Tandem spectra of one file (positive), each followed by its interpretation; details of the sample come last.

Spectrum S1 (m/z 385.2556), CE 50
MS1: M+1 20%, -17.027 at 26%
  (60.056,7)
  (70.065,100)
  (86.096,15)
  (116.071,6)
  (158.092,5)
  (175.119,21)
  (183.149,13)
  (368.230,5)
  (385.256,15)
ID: Main product ions: 175.119 C6H15N4O2+, 70.065 C4H8N+. C17H33N6O4+; most likely C17H32N6O4 as [M+H]+. No structure assigned. Likely class: Polypeptides. Elutes at 547 s.
Chance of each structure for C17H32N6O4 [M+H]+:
- prolylisoleucylarginine, CCC(C)C(NC(=O)C1CCCN1)C(=O)NC(CCCN=C(N)N)C(=O)O, p=0.34
- Pro-Leu-Arg, CC(C)CC(NC(=O)C1CCCN1)C(=O)NC(CCCN=C(N)N)C(=O)O, p=0.05
- not listed, p=0.61

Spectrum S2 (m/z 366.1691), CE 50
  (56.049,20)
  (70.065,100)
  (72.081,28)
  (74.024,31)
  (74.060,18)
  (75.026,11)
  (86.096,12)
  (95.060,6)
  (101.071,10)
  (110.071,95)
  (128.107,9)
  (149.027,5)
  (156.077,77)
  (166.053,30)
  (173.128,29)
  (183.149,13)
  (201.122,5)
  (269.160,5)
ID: Main product ions: 110.071 C5H8N3+, 70.065 C4H8N+. C14H28N3O6S+; most likely C14H27N3O6S as [M+H]+. No structure assigned. Likely class: Polypeptides. Elutes at 548 s.
Chance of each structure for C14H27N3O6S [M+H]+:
- CC(C)C(NC(=O)C(N)C(C)O)C(=O)NC(CCS(C)=O)C(=O)O (in silico), p=0.18
- not listed, p=0.82

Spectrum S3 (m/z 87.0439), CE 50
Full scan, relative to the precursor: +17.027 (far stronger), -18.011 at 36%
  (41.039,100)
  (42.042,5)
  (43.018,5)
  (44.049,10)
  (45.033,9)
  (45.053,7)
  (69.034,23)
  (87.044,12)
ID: Assigned ions: 69.034 C4H5O+, 45.033 C2H5O+, 43.018 C2H3O+, 41.039 C3H5+. Ion formula C4H7O2+; adduct and structure open. Possibly formed in the source. Elutes at 547 s.

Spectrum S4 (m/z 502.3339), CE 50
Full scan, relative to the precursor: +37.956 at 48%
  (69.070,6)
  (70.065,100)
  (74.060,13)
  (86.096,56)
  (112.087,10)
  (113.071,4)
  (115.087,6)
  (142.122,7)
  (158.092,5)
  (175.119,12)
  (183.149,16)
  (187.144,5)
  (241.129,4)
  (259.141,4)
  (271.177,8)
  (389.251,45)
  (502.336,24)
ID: Fragments: 183.149 C10H19N2O+, 86.096 C5H12N+, 74.060 C3H8NO+, 70.065 C4H8N+. C22H44N7O6+; most likely C22H43N7O6 as [M+H]+. No structure assigned. Elutes at 546 s.

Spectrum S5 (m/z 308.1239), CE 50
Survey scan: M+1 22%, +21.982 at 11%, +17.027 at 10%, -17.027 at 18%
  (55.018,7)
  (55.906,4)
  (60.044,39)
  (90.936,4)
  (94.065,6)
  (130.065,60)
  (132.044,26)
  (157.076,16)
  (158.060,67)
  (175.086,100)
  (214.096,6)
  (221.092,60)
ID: Fragment formulas: 175.086 C10H11N2O+, 158.060 C10H8NO+, 130.065 C9H8N+. C14H18N3O5+; most likely C14H17N3O5 as [M+H]+. No structure assigned. Likely class: Carboxylic acids and derivatives. Elutes at 549 s.
Chance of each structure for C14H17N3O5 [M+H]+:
- NC(CO)C(=O)NC(CC1C(=O)Nc2ccccc21)C(=O)O (in silico), p=0.12
- NC(CC1C(=O)Nc2ccccc21)C(=O)NC(CO)C(=O)O (in silico), p=0.05
- not listed, p=0.83

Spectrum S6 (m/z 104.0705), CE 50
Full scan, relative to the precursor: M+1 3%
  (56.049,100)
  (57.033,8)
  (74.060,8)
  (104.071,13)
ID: Peaks explained: 57.033 C3H5O+, 56.049 C3H6N+. Ion formula C4H10NO2+; adduct and structure open. Elutes at 547 s.

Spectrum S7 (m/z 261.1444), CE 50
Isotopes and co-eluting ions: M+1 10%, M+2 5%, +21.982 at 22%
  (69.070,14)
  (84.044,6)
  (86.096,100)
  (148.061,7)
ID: Formula C11H20N2O5, ion [M+H]+. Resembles Leu-Glu (CC(C)CC(N)C(=O)NC(CCC(=O)O)C(=O)O) but not peak for peak; possibly an isomer. The isomer Isoleucylglutamate (CCC(C)C(N)C(=O)NC(CCC(=O)O)C(=O)O) fits about as well. Elutes at 547 s.

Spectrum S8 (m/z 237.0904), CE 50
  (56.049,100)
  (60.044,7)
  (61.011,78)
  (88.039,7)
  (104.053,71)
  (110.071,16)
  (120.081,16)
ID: Assigned ions: 120.081 C8H10N+, 104.053 C4H10NS+, 88.039 C3H6NO2+, 61.011 C2H5S+, 60.044 C2H6NO+, 56.049 C3H6N+. C8H17N2O4S+; most likely C8H16N2O4S as [M+H]+. No structure assigned. Elutes at 548 s.
Chance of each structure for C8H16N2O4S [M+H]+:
- CSCCC(N)C(=O)NC(CO)C(=O)O, p=0.46
- not listed, p=0.54

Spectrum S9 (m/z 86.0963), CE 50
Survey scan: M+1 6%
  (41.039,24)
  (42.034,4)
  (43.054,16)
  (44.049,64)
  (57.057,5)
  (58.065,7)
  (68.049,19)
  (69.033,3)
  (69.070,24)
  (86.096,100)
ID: Assigned ions: 69.070 C5H9+, 58.065 C3H8N+, 44.049 C2H6N+, 43.054 C3H7+, 42.034 C2H4N+, 41.039 C3H5+. Ion formula C5H12N+; adduct and structure open. Elutes at 548 s.

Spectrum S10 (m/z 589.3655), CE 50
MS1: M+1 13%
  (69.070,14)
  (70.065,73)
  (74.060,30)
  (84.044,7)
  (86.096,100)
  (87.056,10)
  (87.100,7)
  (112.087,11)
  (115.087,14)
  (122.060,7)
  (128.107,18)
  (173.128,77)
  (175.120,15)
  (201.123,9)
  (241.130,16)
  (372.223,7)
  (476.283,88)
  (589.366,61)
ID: Fragment formulas: 476.283 C19H38N7O7+, 173.128 C8H17N2O2+, 128.107 C7H14NO+, 86.096 C5H12N+, 74.060 C3H8NO+, 70.065 C4H8N+. C25H49N8O8+; most likely C25H48N8O8 as [M+H]+. No structure assigned. Likely class: Carboxylic acids and derivatives. Elutes at 549 s.

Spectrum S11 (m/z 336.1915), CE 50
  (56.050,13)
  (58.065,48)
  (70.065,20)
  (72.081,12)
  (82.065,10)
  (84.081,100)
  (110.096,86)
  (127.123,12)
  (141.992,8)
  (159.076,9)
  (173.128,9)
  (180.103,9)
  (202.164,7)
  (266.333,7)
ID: Peaks explained: 127.123 C7H15N2+, 110.096 C7H12N+, 84.081 C5H10N+, 70.065 C4H8N+, 58.065 C3H8N+, 56.050 C3H6N+. C17H26N3O4+; most likely C17H25N3O4 as [M+H]+. No structure assigned. Likely class: Carboxylic acids and derivatives. Elutes at 548 s.
Chance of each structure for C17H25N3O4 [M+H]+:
- NCCCN1CCCC1C(=O)NC(Cc1ccc(O)cc1)C(=O)O (in silico), p=0.12
- not listed, p=0.88

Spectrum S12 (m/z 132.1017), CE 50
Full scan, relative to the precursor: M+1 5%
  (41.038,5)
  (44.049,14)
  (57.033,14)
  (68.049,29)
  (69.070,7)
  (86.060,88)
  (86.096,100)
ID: Main product ions: 86.096 C5H12N+, 86.060 C4H8NO+, 68.049 C4H6N+, 57.033 C3H5O+. C6H14NO2+; most likely C6H13NO2 as [M+H]+. No structure assigned. Likely class: Carboxylic acids and derivatives. Elutes at 549 s.
Chance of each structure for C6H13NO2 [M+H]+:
- Leucine, CC(C)CC(N)C(=O)O, p=0.29
- Isoleucine, CCC(C)C(N)C(=O)O, p=0.04
- not listed, p=0.67

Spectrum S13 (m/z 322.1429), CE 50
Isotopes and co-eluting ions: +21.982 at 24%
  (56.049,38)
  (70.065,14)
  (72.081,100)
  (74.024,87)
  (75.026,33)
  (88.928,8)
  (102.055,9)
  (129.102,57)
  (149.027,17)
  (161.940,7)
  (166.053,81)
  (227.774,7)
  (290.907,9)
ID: Assigned ions: 74.024 C2H4NO2+, 72.081 C4H10N+. C12H24N3O5S+; most likely C12H23N3O5S as [M+H]+. No structure assigned. Elutes at 547 s.
Chance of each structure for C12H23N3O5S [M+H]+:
- CC(C)C(NC(=O)CN)C(=O)NC(CCS(C)=O)C(=O)O (in silico), p=0.11
- CC(C)C(N)C(=O)NCC(=O)NC(CCS(C)=O)C(=O)O (in silico), p=0.03
- not listed, p=0.86

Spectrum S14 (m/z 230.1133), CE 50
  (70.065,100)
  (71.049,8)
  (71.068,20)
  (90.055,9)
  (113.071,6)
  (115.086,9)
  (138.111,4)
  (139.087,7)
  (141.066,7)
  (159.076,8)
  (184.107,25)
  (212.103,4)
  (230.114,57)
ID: Main product ions: 184.107 C8H14N3O2+, 70.065 C4H8N+. Ion formula C9H16N3O4+; adduct and structure open. Likely class: Carboxylic acids and derivatives. Elutes at 546 s.

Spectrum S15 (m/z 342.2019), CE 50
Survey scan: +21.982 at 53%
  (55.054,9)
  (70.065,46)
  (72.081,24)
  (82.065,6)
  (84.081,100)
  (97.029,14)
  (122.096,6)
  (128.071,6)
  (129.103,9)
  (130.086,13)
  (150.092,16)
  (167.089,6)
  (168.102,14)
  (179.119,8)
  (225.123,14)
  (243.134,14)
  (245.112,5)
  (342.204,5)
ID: Ion formula C16H28N3O5+; adduct and structure open. Likely class: Carboxylic acids and derivatives. Elutes at 546 s.

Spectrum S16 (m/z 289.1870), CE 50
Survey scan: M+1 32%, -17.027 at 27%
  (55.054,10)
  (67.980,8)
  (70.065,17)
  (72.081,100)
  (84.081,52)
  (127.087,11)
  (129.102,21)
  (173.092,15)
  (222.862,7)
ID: Fragments: 173.092 C7H13N2O3+, 129.102 C6H13N2O+, 127.087 C6H11N2O+, 84.081 C5H10N+, 72.081 C4H10N+, 70.065 C4H8N+. C12H25N4O4+; most likely C12H24N4O4 as [M+H]+. No structure assigned. Likely class: Carboxylic acids and derivatives. Elutes at 549 s.
Chance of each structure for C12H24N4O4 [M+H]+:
- CC(C)C(N)C(=O)NC(CCCCNC(N)=O)C(=O)O (in silico), p=0.12
- not listed, p=0.88

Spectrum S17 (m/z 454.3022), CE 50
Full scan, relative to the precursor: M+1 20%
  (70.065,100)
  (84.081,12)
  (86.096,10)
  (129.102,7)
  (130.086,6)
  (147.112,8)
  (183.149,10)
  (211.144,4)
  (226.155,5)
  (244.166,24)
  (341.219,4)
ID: Peaks explained: 244.166 C11H22N3O3+, 70.065 C4H8N+. C22H40N5O5+; most likely C22H39N5O5 as [M+H]+. No structure assigned. Likely class: Polypeptides. Elutes at 548 s.
Chance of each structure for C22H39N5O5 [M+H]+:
- CCC(C)C(N)C(=O)N1CCCC1C(=O)N1CCCC1C(=O)NC(CCCCN)C(=O)O (in silico), p=0.20
- not listed, p=0.80

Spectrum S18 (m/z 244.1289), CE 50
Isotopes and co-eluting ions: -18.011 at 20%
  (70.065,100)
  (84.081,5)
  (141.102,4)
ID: Peaks explained: 141.102 C7H13N2O+, 84.081 C5H10N+, 70.065 C4H8N+. C10H18N3O4+; most likely C10H17N3O4 as [M+H]+. No structure assigned. Elutes at 548 s.
Chance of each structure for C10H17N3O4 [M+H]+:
- Gly-Pro-Ala, CC(NC(=O)C1CCCN1C(=O)CN)C(=O)O, p=0.21
- Pro-Ala-Gly, CC(NC(=O)C1CCCN1)C(=O)NCC(=O)O, p=0.05
- not listed, p=0.74

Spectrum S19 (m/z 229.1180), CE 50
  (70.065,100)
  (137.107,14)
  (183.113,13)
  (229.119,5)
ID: Fragment formulas: 183.113 C9H15N2O2+, 137.107 C8H13N2+, 70.065 C4H8N+. C10H17N2O4+; most likely C10H16N2O4 as [M+H]+. No structure assigned. Likely class: Carboxylic acids and derivatives. Elutes at 546 s.

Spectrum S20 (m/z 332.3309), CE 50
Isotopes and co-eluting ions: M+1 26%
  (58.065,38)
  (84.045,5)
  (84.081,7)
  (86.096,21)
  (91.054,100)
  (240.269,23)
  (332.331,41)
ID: Peaks explained: 240.269 C16H34N+, 91.054 C7H7+, 86.096 C5H12N+, 84.081 C5H10N+, 58.065 C3H8N+. Ion formula C23H42N+; adduct and structure open. Likely class: Benzene and substituted derivatives. Elutes at 548 s.

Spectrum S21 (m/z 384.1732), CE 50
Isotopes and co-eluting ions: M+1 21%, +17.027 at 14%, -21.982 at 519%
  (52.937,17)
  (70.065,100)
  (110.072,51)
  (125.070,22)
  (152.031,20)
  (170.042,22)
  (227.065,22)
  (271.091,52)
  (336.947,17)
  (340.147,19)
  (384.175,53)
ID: Peaks explained: 125.070 C6H9N2O+, 110.072 C5H8N3+, 70.065 C4H8N+. C15H27N3NaO7+; most likely C15H27N3O7 as [M+Na]+. No structure assigned. Elutes at 549 s.

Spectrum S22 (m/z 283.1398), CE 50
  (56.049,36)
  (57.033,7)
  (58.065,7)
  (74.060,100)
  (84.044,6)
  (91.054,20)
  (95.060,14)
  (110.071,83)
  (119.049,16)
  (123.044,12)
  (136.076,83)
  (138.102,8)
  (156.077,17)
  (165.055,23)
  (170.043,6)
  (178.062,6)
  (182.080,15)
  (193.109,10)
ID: Ion formula C12H19N4O4+; adduct and structure open. This ion alone may not settle the call. Elutes at 548 s.

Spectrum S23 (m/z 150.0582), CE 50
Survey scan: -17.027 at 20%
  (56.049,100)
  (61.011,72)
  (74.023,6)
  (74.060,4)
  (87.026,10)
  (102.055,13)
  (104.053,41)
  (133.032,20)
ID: Fragments: 133.032 C5H9O2S+, 104.053 C4H10NS+, 102.055 C4H8NO2+, 87.026 C4H7S+, 61.011 C2H5S+, 56.049 C3H6N+. C5H11NO2S, seen as [M+H]+. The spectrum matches Methionine, CSCCC(N)C(=O)O (MSI level 2). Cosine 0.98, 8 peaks. Elutes at 548 s.

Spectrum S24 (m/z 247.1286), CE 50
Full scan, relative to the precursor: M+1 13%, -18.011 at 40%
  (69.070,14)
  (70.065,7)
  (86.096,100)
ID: Main product ions: 86.096 C5H12N+, 70.065 C4H8N+, 69.070 C5H9+. C10H19N2O5+; most likely C10H18N2O5 as [M+H]+. No structure assigned. Likely class: Carboxylic acids and derivatives. Elutes at 549 s.
Chance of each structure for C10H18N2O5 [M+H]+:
- Ile-Asp, CCC(C)C(N)C(=O)NC(CC(=O)O)C(=O)O, p=0.46
- Leu-Asp, CC(C)CC(N)C(=O)NC(CC(=O)O)C(=O)O, p=0.06
- not listed, p=0.48

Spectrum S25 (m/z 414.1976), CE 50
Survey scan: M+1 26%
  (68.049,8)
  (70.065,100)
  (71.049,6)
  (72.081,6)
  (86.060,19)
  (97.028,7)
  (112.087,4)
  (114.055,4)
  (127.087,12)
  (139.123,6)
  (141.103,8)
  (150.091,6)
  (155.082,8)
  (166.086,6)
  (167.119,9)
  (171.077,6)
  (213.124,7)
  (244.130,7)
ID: Main product ions: 167.119 C9H15N2O+, 127.087 C6H11N2O+, 86.060 C4H8NO+, 70.065 C4H8N+. C17H28N5O7+; most likely C17H27N5O7 as [M+H]+. No structure assigned. Likely class: Polypeptides. Elutes at 546 s.
Chance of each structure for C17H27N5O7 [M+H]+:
- CC(NC(=O)C1CCCN1C(=O)CNC(=O)C1CC(O)CN1)C(=O)NCC(=O)O (in silico), p=0.17
- not listed, p=0.83

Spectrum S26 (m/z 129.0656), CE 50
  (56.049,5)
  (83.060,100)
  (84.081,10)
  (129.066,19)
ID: Peaks explained: 83.060 C4H7N2+, 56.049 C3H6N+. Ion formula C5H9N2O2+; adduct and structure open. Likely class: Carboxylic acids and derivatives. Elutes at 549 s.
Chance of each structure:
- Glutamine, NC(=O)CCC(N)C(=O)O as [M+H-H2O]+, p=0.30
- 2-Amino-4-cyanobutanoic acid, N#CCCC(N)C(=O)O as [M+H]+, p=0.17
- 5-amino-3,4-dihydro-2H-pyrrole-2-carboxylic acid, NC1=NC(C(=O)O)CC1 as [M+H]+, p=0.06
- not listed, p=0.47

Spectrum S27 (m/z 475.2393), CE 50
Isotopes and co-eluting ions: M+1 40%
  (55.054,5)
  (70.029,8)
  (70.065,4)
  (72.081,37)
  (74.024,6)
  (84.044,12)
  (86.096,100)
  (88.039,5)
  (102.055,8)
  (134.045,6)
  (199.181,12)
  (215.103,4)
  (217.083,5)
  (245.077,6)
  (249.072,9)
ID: Fragment formulas: 199.181 C11H23N2O+, 86.096 C5H12N+, 84.044 C4H6NO+, 72.081 C4H10N+. Ion formula C20H35N4O9+; adduct and structure open. Likely class: Polypeptides. Elutes at 547 s.

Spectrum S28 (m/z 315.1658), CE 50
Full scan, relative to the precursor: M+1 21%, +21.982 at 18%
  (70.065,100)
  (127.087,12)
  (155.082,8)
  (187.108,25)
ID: Peaks explained: 187.108 C8H15N2O3+, 155.082 C7H11N2O2+, 127.087 C6H11N2O+, 70.065 C4H8N+. C13H23N4O5+; most likely C13H22N4O5 as [M+H]+. No structure assigned. Elutes at 549 s.
Chance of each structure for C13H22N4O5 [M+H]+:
- CC(N)C(=O)NCC(=O)N1CCCC1C(=O)NC(C)C(=O)O (in silico), p=0.21
- not listed, p=0.79

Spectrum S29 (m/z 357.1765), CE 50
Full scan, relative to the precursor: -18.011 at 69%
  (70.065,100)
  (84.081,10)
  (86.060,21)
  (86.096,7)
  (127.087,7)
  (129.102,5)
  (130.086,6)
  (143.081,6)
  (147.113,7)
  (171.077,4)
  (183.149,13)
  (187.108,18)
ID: Peaks explained: 187.108 C8H15N2O3+, 183.149 C10H19N2O+, 86.060 C4H8NO+, 70.065 C4H8N+. C15H25N4O6+; most likely C15H24N4O6 as [M+H]+. No structure assigned. Elutes at 546 s.
Chance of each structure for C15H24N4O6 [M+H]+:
- CC(NC(=O)C1CCCN1C(=O)CNC(=O)C1CC(O)CN1)C(=O)O (in silico), p=0.18
- not listed, p=0.82

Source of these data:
Organism: Escherichia coli
Mass spectrometer: Thermo Orbitrap Exploris 240
Dose: 4x MIC
Strain: clinical isolate
Time: 0 h
Material: culture supernatant
Project: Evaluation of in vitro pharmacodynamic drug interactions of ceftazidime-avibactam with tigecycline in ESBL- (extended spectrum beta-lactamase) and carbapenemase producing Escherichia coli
